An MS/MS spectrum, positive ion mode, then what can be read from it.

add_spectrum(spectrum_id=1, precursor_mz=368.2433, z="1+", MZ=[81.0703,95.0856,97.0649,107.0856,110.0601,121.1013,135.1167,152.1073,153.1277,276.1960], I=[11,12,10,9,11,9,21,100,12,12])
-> Ion formula C20H34NO5+; adduct and structure open. (p = 0.97). Retention 567 s.
Peaks:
- m/z 81.0703 C6H9+
- m/z 95.0856 C7H11+
- m/z 97.0649 C6H9O+
- m/z 107.0856 C8H11+
- m/z 110.0601 C6H8NO+
- m/z 121.1013 C9H13+
- m/z 135.1167 C10H15+
- m/z 152.1073 C9H14NO+
- m/z 153.1277 C10H17O+
- m/z 276.1960 C17H26NO2+ (loss of C3H8O3)

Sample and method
Organism or sample type: Pseudo-nitzschia delicatissima
Mass spectrometer: Q-Exactive
Preparation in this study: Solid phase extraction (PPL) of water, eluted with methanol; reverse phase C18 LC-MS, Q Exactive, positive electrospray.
Extract: filtered (DOM)
Material: culture dissolved organic matter
Study: Pseudonitzschia Metabolomes
Keywords: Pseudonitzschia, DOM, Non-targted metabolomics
